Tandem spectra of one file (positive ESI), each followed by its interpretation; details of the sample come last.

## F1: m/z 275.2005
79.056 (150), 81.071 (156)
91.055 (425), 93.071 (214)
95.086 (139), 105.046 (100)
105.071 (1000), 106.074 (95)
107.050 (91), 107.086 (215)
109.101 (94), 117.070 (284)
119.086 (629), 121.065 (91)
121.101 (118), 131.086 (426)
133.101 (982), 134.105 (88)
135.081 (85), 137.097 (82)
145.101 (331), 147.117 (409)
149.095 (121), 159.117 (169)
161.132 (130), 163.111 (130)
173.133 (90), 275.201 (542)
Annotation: The ion is C18H27O2+. Likely class: Fatty Acyls. Possibly formed in the source. (p = 1.00). Elutes at 300 s.
Fragment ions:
- m/z 79.056 C6H7+ loss of C12H20O2
- m/z 81.071 C6H9+ loss of C12H18O2
- m/z 91.055 C7H7+ loss of C11H20O2
- m/z 93.071 C7H9+ loss of C11H18O2
- m/z 95.086 C7H11+ loss of C11H16O2
- m/z 105.071 C8H9+ loss of C10H18O2
- m/z 107.050 C7H7O+ loss of C11H20O
- m/z 107.086 C8H11+ loss of C10H16O2
- m/z 109.101 C8H13+ loss of C10H14O2
- m/z 117.070 C9H9+ loss of C9H18O2
- m/z 119.086 C9H11+ loss of C9H16O2
- m/z 121.065 C8H9O+ loss of C10H18O
- m/z 121.101 C9H13+ loss of C9H14O2
- m/z 131.086 C10H11+ loss of C8H16O2
- m/z 133.101 C10H13+ loss of C8H14O2
- m/z 135.081 C9H11O+ loss of C9H16O
- m/z 137.097 C9H13O+ loss of C9H14O
- m/z 145.101 C11H13+ loss of C7H14O2
- m/z 147.117 C11H15+ loss of C7H12O2
- m/z 149.095 C10H13O+ loss of C8H14O
- m/z 159.117 C12H15+ loss of C6H12O2
- m/z 161.132 C12H17+ loss of C6H10O2
- m/z 163.111 C11H15O+ loss of C7H12O
- m/z 173.133 C13H17+ loss of C5H10O2
- m/z 275.201 C18H27O2+ (precursor)

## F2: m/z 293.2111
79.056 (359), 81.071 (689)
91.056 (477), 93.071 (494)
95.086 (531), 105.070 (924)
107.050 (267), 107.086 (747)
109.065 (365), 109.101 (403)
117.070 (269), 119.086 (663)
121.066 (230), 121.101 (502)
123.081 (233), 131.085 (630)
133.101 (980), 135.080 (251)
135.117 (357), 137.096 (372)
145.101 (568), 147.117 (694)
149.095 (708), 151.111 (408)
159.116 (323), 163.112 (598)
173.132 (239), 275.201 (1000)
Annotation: The ion is C18H29O3+. (p = 1.00). Elutes at 300 s.
Fragment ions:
- m/z 81.071 C6H9+
- m/z 91.056 C7H7+
- m/z 93.071 C7H9+
- m/z 95.086 C7H11+ loss of C11H18O3
- m/z 105.070 C8H9+ loss of C10H20O3
- m/z 107.050 C7H7O+ loss of C11H22O2
- m/z 107.086 C8H11+ loss of C10H18O3
- m/z 109.065 C7H9O+ loss of C11H20O2
- m/z 109.101 C8H13+ loss of C10H16O3
- m/z 117.070 C9H9+ loss of C9H20O3
- m/z 119.086 C9H11+ loss of C9H18O3
- m/z 121.066 C8H9O+ loss of C10H20O2
- m/z 121.101 C9H13+ loss of C9H16O3
- m/z 123.081 C8H11O+ loss of C10H18O2
- m/z 131.085 C10H11+ loss of C8H18O3
- m/z 133.101 C10H13+ loss of C8H16O3
- m/z 135.080 C9H11O+ loss of C9H18O2
- m/z 135.117 C10H15+ loss of C8H14O3
- m/z 137.096 C9H13O+ loss of C9H16O2
- m/z 145.101 C11H13+ loss of C7H16O3
- m/z 147.117 C11H15+ loss of C7H14O3
- m/z 149.095 C10H13O+ loss of C8H16O2
- m/z 151.111 C10H15O+ loss of C8H14O2
- m/z 159.116 C12H15+ loss of C6H14O3
- m/z 163.112 C11H15O+ loss of C7H14O2
- m/z 173.132 C13H17+ loss of C5H12O3
- m/z 275.201 C18H27O2+ loss of H2O

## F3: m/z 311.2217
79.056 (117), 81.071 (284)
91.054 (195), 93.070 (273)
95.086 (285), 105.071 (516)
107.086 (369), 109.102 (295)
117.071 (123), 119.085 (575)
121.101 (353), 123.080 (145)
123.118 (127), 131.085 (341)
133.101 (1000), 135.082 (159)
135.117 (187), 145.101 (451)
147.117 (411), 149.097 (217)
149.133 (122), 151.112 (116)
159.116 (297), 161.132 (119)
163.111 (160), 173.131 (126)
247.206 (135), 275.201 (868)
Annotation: The ion is C18H31O4+. (p = 1.00). Elutes at 301 s.
Fragment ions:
- m/z 79.056 C6H7+
- m/z 81.071 C6H9+
- m/z 91.054 C7H7+
- m/z 93.070 C7H9+
- m/z 95.086 C7H11+
- m/z 105.071 C8H9+
- m/z 107.086 C8H11+
- m/z 109.102 C8H13+
- m/z 117.071 C9H9+ loss of C9H22O4
- m/z 119.085 C9H11+ loss of C9H20O4
- m/z 121.101 C9H13+ loss of C9H18O4
- m/z 123.080 C8H11O+ loss of C10H20O3
- m/z 123.118 C9H15+ loss of C9H16O4
- m/z 131.085 C10H11+ loss of C8H20O4
- m/z 133.101 C10H13+ loss of C8H18O4
- m/z 135.082 C9H11O+ loss of C9H20O3
- m/z 135.117 C10H15+ loss of C8H16O4
- m/z 145.101 C11H13+ loss of C7H18O4
- m/z 147.117 C11H15+ loss of C7H16O4
- m/z 149.097 C10H13O+ loss of C8H18O3
- m/z 149.133 C11H17+ loss of C7H14O4
- m/z 151.112 C10H15O+ loss of C8H16O3
- m/z 159.116 C12H15+ loss of C6H16O4
- m/z 161.132 C12H17+ loss of C6H14O4
- m/z 163.111 C11H15O+ loss of C7H16O3
- m/z 247.206 C17H27O+ loss of CH2O2 + H2O
- m/z 275.201 C18H27O2+ loss of 2 H2O

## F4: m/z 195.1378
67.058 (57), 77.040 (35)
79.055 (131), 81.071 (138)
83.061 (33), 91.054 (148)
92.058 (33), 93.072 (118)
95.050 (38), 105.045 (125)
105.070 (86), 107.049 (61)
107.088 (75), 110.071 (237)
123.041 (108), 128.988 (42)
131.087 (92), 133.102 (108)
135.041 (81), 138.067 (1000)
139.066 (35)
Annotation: The ion is C12H19O2+. (p = 0.99). Elutes at 302 s.
Fragment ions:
- m/z 79.055 C6H7+ loss of C6H12O2
- m/z 81.071 C6H9+ loss of C6H10O2
- m/z 91.054 C7H7+ loss of C5H12O2
- m/z 105.070 C8H9+ loss of C4H10O2
- m/z 107.049 C7H7O+ loss of C5H12O
- m/z 131.087 C10H11+ loss of C2H8O2
- m/z 133.102 C10H13+ loss of C2H6O2

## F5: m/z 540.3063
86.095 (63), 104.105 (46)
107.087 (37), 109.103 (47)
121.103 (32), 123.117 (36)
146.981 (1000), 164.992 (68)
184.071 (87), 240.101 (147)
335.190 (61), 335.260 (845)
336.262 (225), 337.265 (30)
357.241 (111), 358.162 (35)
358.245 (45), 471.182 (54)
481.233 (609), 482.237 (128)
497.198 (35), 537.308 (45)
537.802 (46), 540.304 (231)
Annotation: C26H48NNaO7P+; most likely C26H48NO7P as [M+Na]+. No structure assigned. Likely class: Glycerophospholipids. (p = 0.97). Elutes at 386 s.
Fragment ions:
- m/z 146.981 C2H5NaO4P+
- m/z 164.992 C2H7NaO5P+
- m/z 335.260 C21H35O3+
- m/z 481.233 C23H39NaO7P+ loss of C3H9N
- m/z 540.304 C26H48NNaO7P+ (precursor)

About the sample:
Source given for the study: food metagenome
Instrument: maXis
Preparation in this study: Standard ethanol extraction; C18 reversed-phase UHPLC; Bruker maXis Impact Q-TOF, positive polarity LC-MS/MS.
Treatment: raw
Material: cauliflower
Extract: ethanol
Method: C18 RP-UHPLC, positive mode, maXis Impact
Study: GFOP - Food - Plate12 fruit vegetable
Accession: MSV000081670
